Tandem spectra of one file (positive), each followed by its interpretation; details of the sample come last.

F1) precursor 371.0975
strong (>30%): 163.0391 [C9H7O3+] 153.0547 [C8H9O3+] 203.0341 [C11H7O4+ (C5H12O6 lost)]
medium (5-30%): 195.0652 [C10H11O4+ (C6H8O6 lost)] 135.0442 [C8H7O2+] 339.0717 [C15H15O9+ (CH4O lost)] 145.0284 [C9H5O2+] 279.0505 [C13H11O7+ (C3H8O3 lost)] 291.0504 [C14H11O7+ (C2H8O3 lost)] 117.0338 [C8H5O+] 261.0389 215.0340 70.0659 231.0299
ID: The ion is C16H19O10+. (p = 1.00). Energy setting: 27.5.

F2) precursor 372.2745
strong (>30%): 137.0962 [C9H13O+] 133.1013 [C10H13+] 109.1016 [C8H13+] 95.0861 [C7H11+] 201.1487 [C11H21O3+ (C9H17NO2 lost)] 91.0549 [C7H7+] 67.0551 [C5H7+] 119.0859 [C9H11+] 179.1068 [C11H15O2+ (C9H23NO3 lost)] 93.0704 [C7H9+] 71.0500 [C4H7O+] 169.1226 [C10H17O2+] 137.0600 [C8H9O2+]
medium (5-30%): 81.0706 [C6H9+]
ID: Likely formula C20H34O5 ([M+NH4]+, ion C20H38NO5+). (p = 0.94). Energy setting: 27.5.

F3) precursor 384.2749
strong (>30%): 72.0452 81.0706 [C6H9+] 275.2006 [C18H27O2+ (C3H11NO3 lost)] 67.0551 [C5H7+] 69.0708 [C5H9+] 105.0704 [C8H9+] 95.0862 [C7H11+] 93.0705 [C7H9+] 119.0859 [C9H11+] 79.0549 [C6H7+] 91.0548 [C7H7+] 133.1014 [C10H13+] 234.1493 107.0861 [C8H11+]
ID: The ion is C21H38NO5+. (p = 0.97). Energy setting: 27.5.

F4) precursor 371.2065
strong (>30%): 81.0705 [C6H9+] 167.1434 [C11H19O+] 191.1434 [C13H19O+ (C6H12O6 lost)] 109.0652 [C7H9O+] 83.0863 [C6H11+] 209.1539 [C13H21O2+ (C6H10O5 lost)] 109.1016 [C8H13+] 133.1015 [C10H13+] 149.1324 [C11H17+] 107.0860 [C8H11+] 69.0706 [C5H9+] 121.1017 [C9H13+] 93.0705 [C7H9+] 127.0394 [C6H7O3+]
ID: The ion is C19H31O7+. (p = 1.00). Energy setting: 27.5.

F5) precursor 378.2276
strong (>30%): 378.2276 [precursor] 137.0599 [C8H9O2+] 361.2009 [C21H29O5+ (NH3 lost)] 81.0342 [C5H5O+] 91.0549 [C7H7+] 193.1225 [C12H17O2+ (C9H15NO3 lost)]
medium (5-30%): 329.1746 161.0600 [C10H9O2+] 81.0706 [C6H9+] 79.0550 [C6H7+] 225.1484 [C13H21O3+ (C8H11NO2 lost)] 83.0862 [C6H11+] 311.1643 [C20H23O3+ (CH9NO2 lost)] 105.0703 [C8H9+]
ID: The ion is C21H32NO5+. (p = 0.98). Energy setting: 27.5.

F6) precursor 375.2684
strong (>30%): 105.0703 [C8H9+] 119.0859 [C9H11+] 93.0705 [C7H9+] 121.1015 [C9H13+] 91.0549 [C7H7+] 145.1013 [C11H13+] 133.1014 [C10H13+] 131.0857 [C10H11+] 81.0706 [C6H9+] 107.0861 [C8H11+] 95.0861 [C7H11+] 95.0497 [C6H7O+] 157.1014 [C12H13+] 79.0550 [C6H7+]
ID: Best ion formula, uncertain: C27H35O+. (p = 0.74). Energy setting: 27.5.

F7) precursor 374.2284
strong (>30%): 74.0608 [C3H8NO+] 233.1496 [C10H21N2O4+ (C7H11NO2 lost)] 72.0816 [C4H10N+]
medium (5-30%): 114.0917 [C6H12NO+] 86.0971 [C5H12N+] 132.1020 [C6H14NO2+] 356.2176 56.0504 [C3H6N+] 243.1339 [C11H19N2O4+ (C6H13NO2 lost)] 142.0864 [C7H12NO2+] 215.1392 [C10H19N2O3+ (C7H13NO3 lost)] 187.1443 [C9H19N2O2+ (C8H13NO4 lost)]
weak (<5%): 55.0551 [C4H7+] 58.0660
ID: Likely formula C17H31N3O6 ([M+H]+, ion C17H32N3O6+). (p = 0.99). Energy setting: 27.5.
Possible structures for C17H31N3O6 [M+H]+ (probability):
- CC(=O)NC(C(=O)NC(C(=O)NC(CC(C)C)C(=O)O)C(C)O)C(C)C (in silico) 0.07
- CCC(C)C(NC(=O)C(NC(=O)C(NC(C)=O)C(C)C)C(C)O)C(=O)O (in silico) 0.04
- other 0.89

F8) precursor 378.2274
strong (>30%): 137.0598 [C8H9O2+] 378.2275 [precursor] 81.0342 [C5H5O+] 91.0548 [C7H7+] 193.1225 [C12H17O2+ (C9H15NO3 lost)] 361.2010 [C21H29O5+ (NH3 lost)] 343.1903 [C21H27O4+ (H2O + NH3 lost)]
medium (5-30%): 329.1743 225.1484 [C13H21O3+ (C8H11NO2 lost)] 95.0498 [C6H7O+] 79.0549 [C6H7+] 81.0706 [C6H9+] 105.0703 [C8H9+] 161.0598 [C10H9O2+]
ID: The ion is C21H32NO5+. (p = 0.98). Energy setting: 27.5.

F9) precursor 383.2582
strong (>30%): 383.2581 [precursor] 93.0705 [C7H9+] 105.0704 [C8H9+] 221.1537 [C14H21O2+ (C11H14O lost)] 119.0859 [C9H11+] 145.1013 [C11H13+] 121.1014 [C9H13+] 95.0862 [C7H11+] 107.0859 [C8H11+] 157.1012 [C12H13+] 91.0548 [C7H7+] 151.0753 [C9H11O2+] 95.0497 [C6H7O+] 133.1014 [C10H13+]
ID: Likely formula C25H34O3 ([M+H]+, ion C25H35O3+). Class: Prenol lipids. (p = 0.74). Energy setting: 27.5.
Possible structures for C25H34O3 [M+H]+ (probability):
- 5,6-epoxy-3-hydroxy-5,6-dihydro-12'-apo-beta-caroten-12'-al, CC(C=O)=CC=CC=C(C)C=CC=C(C)C=CC12OC1(C)CC(O)CC2(C)C 0.25
- CC(C=O)=CC=CC=C(C)C=CC=C(C)C=C=C1C(C)(C)CC(O)CC1(C)O 0.04
- CC(C=CC=C(C)C=CC1=C(C)C(=O)C(O)CC1(C)C)=CC=CC=C(C)CO (in silico) 0.03
- other 0.68

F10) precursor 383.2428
strong (>30%): 291.1955 [C18H27O3+ (C3H8O3 lost)] 365.2323 [C21H33O5+ (H2O lost)] 67.0551 [C5H7+] 81.0706 [C6H9+]
medium (5-30%): 79.0549 [C6H7+] 93.0704 [C7H9+] 55.0551 [C4H7+] 109.1016 [C8H13+] 69.0707 [C5H9+] 91.0549 [C7H7+] 107.0859 [C8H11+] 383.2419 [precursor] 105.0705 [C8H9+] 133.1013 [C10H13+]
ID: The ion is C21H35O6+. (p = 1.00). Energy setting: 27.5.

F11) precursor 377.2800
strong (>30%): 377.2798 [precursor] 335.2694 [C20H35N2O2+ (C2H2O lost)] 345.2537 [C21H33N2O2+ (CH4O lost)]
medium (5-30%): 81.0706 [C6H9+] 67.0551 [C5H7+] 93.0704 [C7H9+] 95.0861 [C7H11+] 79.0549 [C6H7+] 113.0716 [C5H9N2O+] 105.0705 [C8H9+] 91.0550 [C7H7+] 55.0551 [C4H7+] 85.0404 [C3H5N2O+] 121.1016 [C9H13+]
ID: The ion is C22H37N2O3+. (p = 0.98). Energy setting: 27.5.

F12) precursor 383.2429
strong (>30%): 67.0551 [C5H7+] 81.0706 [C6H9+] 365.2330 [C21H33O5+ (H2O lost)] 291.1956 [C18H27O3+ (C3H8O3 lost)] 133.1014 [C10H13+] 79.0550 [C6H7+] 91.0548 [C7H7+] 273.1855 [C18H25O2+ (C3H10O4 lost)] 93.0705 [C7H9+] 105.0703 [C8H9+] 109.1016 [C8H13+] 107.0860 [C8H11+] 257.0448 253.1436 [C14H21O4+ (C7H14O2 lost)]
ID: The ion is C21H35O6+. (p = 1.00). Energy setting: 27.5.

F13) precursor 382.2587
strong (>30%): 382.2588 [precursor]
medium (5-30%): 364.2481 [C21H34NO4+ (H2O lost)] 86.0971 [C5H12N+] 128.1072 [C7H14NO+] 60.0453 [C2H6NO+] 112.0761 [C6H10NO+] 81.0706 [C6H9+] 79.0550 [C6H7+] 125.0964 [C8H13O+] 93.0705 [C7H9+] 67.0551 [C5H7+] 97.1017 [C7H13+] 55.0551 [C4H7+] 322.2379 [C19H32NO3+ (C2H4O2 lost)]
ID: Best formula C21H35NO5 as [M+H]+; not identified further. Energy setting: 27.5.

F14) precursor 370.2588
strong (>30%): 275.2006 [C18H27O2+ (C2H9NO3 lost)] 58.0660 [C3H8N+] 352.2483 [C20H34NO4+ (H2O lost)]
medium (5-30%): 105.0702 [C8H9+] 133.1013 [C10H13+] 119.0858 [C9H11+] 91.0548 [C7H7+] 81.0705 [C6H9+] 100.0762 [C5H10NO+] 370.2592 [precursor] 67.0551 [C5H7+] 95.0860 [C7H11+] 292.2267 79.0549 [C6H7+]
ID: The ion is C20H36NO5+. (p = 1.00). Energy setting: 27.5.

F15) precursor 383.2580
strong (>30%): 383.2579 [precursor] 221.1535 [C14H21O2+ (C11H14O lost)] 93.0705 [C7H9+] 105.0704 [C8H9+] 119.0858 [C9H11+] 91.0549 [C7H7+] 121.1016 [C9H13+] 107.0860 [C8H11+] 157.1013 [C12H13+] 95.0861 [C7H11+] 165.0912 [C10H13O2+] 149.0962 [C10H13O+] 145.1011 [C11H13+]
medium (5-30%): 151.0754 [C9H11O2+]
ID: The ion is C25H35O3+. (p = 1.00). Energy setting: 27.5.

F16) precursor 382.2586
strong (>30%): 96.0813 [C6H10N+] 156.1020 [C8H14NO2+] 382.2590 [precursor] 60.0452 [C2H6NO+] 97.0652 [C6H9O+]
medium (5-30%): 273.1849 [C18H25O2+ (C3H11NO3 lost)] 58.0660 [C3H8N+] 114.0916 [C6H12NO+] 86.0970 [C5H12N+] 69.0707 [C5H9+] 81.0705 [C6H9+] 68.0502 [C4H6N+] 67.0550 [C5H7+] 287.0553
ID: The ion is C21H36NO5+. (p = 0.99). Energy setting: 27.5.

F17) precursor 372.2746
strong (>30%): 137.0600 [C8H9O2+] 137.0962 [C9H13O+] 67.0551 [C5H7+] 133.1013 [C10H13+] 91.0548 [C7H7+] 201.1485 [C11H21O3+ (C9H17NO2 lost)] 95.0862 [C7H11+] 193.1224 [C12H17O2+ (C8H21NO3 lost)] 109.1016 [C8H13+] 81.0707 [C6H9+] 119.0859 [C9H11+] 225.1488 [C13H21O3+ (C7H17NO2 lost)] 93.0705 [C7H9+] 55.0551 [C4H7+]
ID: Likely formula C20H34O5 ([M+NH4]+, ion C20H38NO5+). (p = 0.91). Energy setting: 27.5.

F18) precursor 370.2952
strong (>30%): 69.0705 [C5H9+] 109.1014 [C8H13+] 107.0862 [C8H11+] 81.0708 [C6H9+] 79.0548 [C6H7+] 339.6555 245.1181 95.0865 [C7H11+] 341.3426 114.0899 76.9819 50.0559
ID: The ion is C21H40NO4+. (p = 0.95). Energy setting: 27.5.

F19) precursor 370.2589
strong (>30%): 275.2007 [C18H27O2+ (C2H9NO3 lost)] 352.2480 119.0858 [C9H11+] 216.1595 [C11H22NO3+ (C9H14O2 lost)] 60.0453 [C2H6NO+] 370.2593 [precursor] 68.0503 [C4H6N+] 334.2374 81.0706 [C6H9+] 105.0704 [C8H9+] 95.0862 [C7H11+] 67.0550 [C5H7+] 292.2273 [C18H30NO2+ (C2H6O3 lost)] 91.0549 [C7H7+]
ID: The ion is C20H36NO5+. (p = 1.00). Energy setting: 27.5.

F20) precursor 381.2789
strong (>30%): 119.0858 [C9H11+] 105.0704 [C8H9+] 85.0654 [C5H9O+] 145.1012 [C11H13+] 133.1014 [C10H13+] 131.0856 [C10H11+] 91.0548 [C7H7+] 93.0704 [C7H9+] 81.0706 [C6H9+] 157.1013 [C12H13+] 107.0859 [C8H11+] 79.0550 [C6H7+] 143.0857 [C11H11+] 95.0861 [C7H11+]
ID: The ion is C26H37O2+. (p = 0.99). Energy setting: 27.5.

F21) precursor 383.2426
strong (>30%): 365.2323 [C21H33O5+ (H2O lost)] 81.0706 [C6H9+] 91.0549 [C7H7+] 67.0551 [C5H7+] 291.1953 273.1851 133.1013 [C10H13+] 105.0703 [C8H9+] 79.0549 [C6H7+] 109.1016 [C8H13+] 93.0705 [C7H9+] 107.0860 [C8H11+] 95.0861 [C7H11+]
medium (5-30%): 151.1118
ID: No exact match. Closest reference: alprostadil, CCCCCC(O)C=CC1C(O)CC(=O)C1CCCCCCC(=O)O ([M+H-H2O]+ 337.2373), shifted by +46.0055 (+CH2O2). Ion formula C21H35O6+. Treat the relationship as a lead only. Energy setting: 27.5.

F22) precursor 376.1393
strong (>30%): 359.1127 [C19H19O7+ (NH3 lost)] 180.0781 [C10H12O3+•] 315.1224 179.0709 [C10H11O3+ (C9H11NO4 lost)] 341.1022 [C19H17O6+ (H2O + NH3 lost)] 147.0442 [C9H7O2+]
medium (5-30%): 376.1341 85.0292 [C4H5O2+] 161.0599 [C10H9O2+] 137.0597 [C8H9O2+] 127.0394 [C6H7O3+] 165.0548 [C9H9O3+] 167.0707 [C9H11O3+] 91.0549 [C7H7+]
ID: Likely formula C19H18O7 ([M+NH4]+, ion C19H22NO7+). (p = 0.96). Energy setting: 27.5.

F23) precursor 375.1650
strong (>30%): 213.1121 [C11H17O4+ (C6H10O5 lost)]
medium (5-30%): 119.0858 [C9H11+] 85.0291 [C4H5O2+] 107.0860 [C8H11+] 195.1017 [C11H15O3+ (C6H12O6 lost)] 165.0913 [C10H13O2+] 91.0547 [C7H7+] 147.0805 [C10H11O+] 105.0704 [C8H9+] 149.0961 [C10H13O+] 375.1633 [precursor] 121.1014 [C9H13+] 131.0857 [C10H11+] 177.0910 [C11H13O2+ (C6H14O7 lost)]
ID: Likely formula C17H26O9 ([M+H]+, ion C17H27O9+). (p = 0.97). Energy setting: 27.5.

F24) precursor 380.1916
strong (>30%): 137.0962 [C9H13O+] 201.1122 [C10H17O4+ (C6H13NO5 lost)] 109.1016 [C8H13+] 165.0913 [C10H13O2+] 183.1017 [C10H15O3+ (C6H15NO6 lost)] 155.1068 [C9H15O2+]
medium (5-30%): 67.0551 [C5H7+] 81.0706 [C6H9+] 85.0291 [C4H5O2+] 125.0599 95.0861 [C7H11+]
weak (<5%): 119.0856 [C9H11+] 69.0343 97.0288
ID: Level 3: related to the [M+NH4]+ ion of Deoxyloganic acid (Not validated), CC1CCC2C(C(=O)O)=COC(OC3OC(CO)C(O)C(O)C3O)C12, with +H2 (+2.0157 Da). That gives C16H26O9 ([M+NH4]+). The formula is firmer than the structure. Energy setting: 27.5.

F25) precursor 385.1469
strong (>30%): 223.0943 [C10H16NaO4+ (C6H10O5 lost)] 385.1464 [precursor]
medium (5-30%): 241.0923 [C8H17O8+ (C8H9NaO lost)]
weak (<5%): 259.1026 167.0706 185.0420 323.1939 343.1161 305.1838 107.0495 137.0599
ID: Likely formula C16H26O9 ([M+Na]+, ion C16H26NaO9+). (p = 0.97). Energy setting: 27.5.

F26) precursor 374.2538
strong (>30%): 324.2169 [C18H30NO4+ (CH6O2 lost)] 342.2278 [C18H32NO5+ (CH4O lost)] 110.0969 [C7H12N+] 138.0915 [C8H12NO+] 97.0654 [C6H9O+]
medium (5-30%): 68.0503 [C4H6N+] 80.0502 [C5H6N+] 234.1488 306.2063 [C18H28NO3+ (CH8O3 lost)] 206.1541 137.0599 [C8H9O2+] 374.2524 [precursor] 69.0343 [C4H5O+] 81.0342 [C5H5O+]
ID: Likely formula C19H35NO6 ([M+H]+, ion C19H36NO6+). (p = 0.92). Energy setting: 27.5.

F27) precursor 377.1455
strong (>30%): 377.1457 [precursor] 243.0879
medium (5-30%): 172.0871 [C10H10N3+] 216.0769 [C11H10N3O2+ (C6H11NO4 lost)] 69.0343 [C4H5O+] 198.0662 [C11H8N3O+ (C6H13NO5 lost)] 57.0344 [C3H5O+] 99.0445 [C5H7O2+]
weak (<5%): 200.0819 [C11H10N3O+ (C6H11NO5 lost)] 359.1353 [C17H19N4O5+ (H2O lost)] 81.0342 [C5H5O+] 61.0293 [C2H5O2+] 71.0500 [C4H7O+] 75.0450 [C3H7O2+]
ID: [M+H]+, C17H20N4O6, Cc1cc2nc3c(=O)[nH]c(=O)nc-3n(CC(O)C(O)C(O)CO)c2cc1C, Riboflavin [level 2]. Energy setting: 27.5.

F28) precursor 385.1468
strong (>30%): 223.0943 [C10H16NaO4+ (C6H10O5 lost)] 385.1464 [precursor]
medium (5-30%): 241.0924 [C8H17O8+ (C8H9NaO lost)]
weak (<5%): 259.1028 185.0418 69.8880 167.0554 224.0978
ID: Likely formula C16H26O9 ([M+Na]+, ion C16H26NaO9+). (p = 0.99). Energy setting: 27.5.

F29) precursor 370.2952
strong (>30%): 81.0706 [C6H9+] 95.0861 [C7H11+] 67.0551 [C5H7+] 69.0707 [C5H9+] 93.0705 [C7H9+] 303.2318 [C20H31O2+ (CH9NO2 lost)] 79.0549 [C6H7+] 91.0549 [C7H7+] 105.0703 [C8H9+] 55.0551 [C4H7+] 133.1013 [C10H13+] 121.1015 [C9H13+] 119.0857 [C9H11+] 107.0860 [C8H11+]
ID: Likely formula C21H36O4 ([M+NH4]+, ion C21H40NO4+). (p = 0.99). Energy setting: 27.5.

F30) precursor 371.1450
strong (>30%): 192.0656 [C10H10NO3+ (C6H13NO5 lost)] 85.0291 [C4H5O2+] 209.0923 [C10H13N2O3+ (C6H10O5 lost)] 94.0657 [C6H8N+] 146.0603 [C9H8NO+] 136.0760 [C8H10NO+] 98.9759 97.0291 [C5H5O2+] 69.0343 [C4H5O+] 120.0448 [C7H6NO+]
medium (5-30%): 118.0654 [C8H8N+] 127.0392 [C6H7O3+] 174.0554 [C10H8NO2+ (C6H15NO6 lost)] 150.0550 [C8H8NO2+]
ID: Likely formula C16H22N2O8 ([M+H]+, ion C16H23N2O8+). Class: Organooxygen compounds. (p = 0.97). Energy setting: 27.5.
Possible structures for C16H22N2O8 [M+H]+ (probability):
- NC(CC(=O)c1ccccc1NC1OC(CO)C(O)C(O)C1O)C(=O)O 0.45
- other 0.55

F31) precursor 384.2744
strong (>30%): 69.0707 [C5H9+] 275.2005 [C18H27O2+ (C3H11NO3 lost)] 81.0705 [C6H9+] 67.0549 [C5H7+] 105.0701 [C8H9+] 93.0703 [C7H9+] 79.0548 [C6H7+] 107.0860 [C8H11+] 133.1014 [C10H13+] 95.0860 [C7H11+] 91.0548 [C7H7+] 55.0550 [C4H7+]
medium (5-30%): 119.0859 [C9H11+] 97.0651 [C6H9O+]
ID: The ion is C21H38NO5+. (p = 0.97). Energy setting: 27.5.

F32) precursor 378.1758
strong (>30%): 135.0806 [C9H11O+] 316.1544 163.0755 [C10H11O2+] 181.0861 [C10H13O3+ (C6H15NO6 lost)] 199.0966 [C10H15O4+ (C6H13NO5 lost)] 107.0860 [C8H11+]
medium (5-30%): 153.0909 [C9H13O2+] 188.1072 [C12H14NO+ (C4H14O8 lost)] 85.0291 [C4H5O2+] 91.0548 [C7H7+] 79.0549 [C6H7+] 117.0700 [C9H9+] 360.1791 243.1249
ID: Likely formula C16H24O9 ([M+NH4]+, ion C16H28NO9+). (p = 0.93). Energy setting: 27.5.

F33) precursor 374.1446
strong (>30%): 91.0548 [C7H7+] 85.0291 [C4H5O2+] 127.0392 [C6H7O3+]
medium (5-30%): 105.0187 [C3H5O4+] 87.0083 [C3H3O3+] 145.0495 [C6H9O4+] 69.0343 [C4H5O+] 97.0290 [C5H5O2+] 109.0290 [C6H5O2+] 81.0341 [C5H5O+] 231.0496 86.0971 99.0444 [C5H7O2+] 159.0289 [C6H7O5+]
ID: The ion is C16H24NO9+. Class: Organooxygen compounds. (p = 1.00). Energy setting: 27.5.

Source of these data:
Organism listed for the study: Boehmeria nivea
Mass spectrometer: Q Exactive
Dataset: Reference metabolome of Boehmeria nivea, several tissues, redundant spectra removed
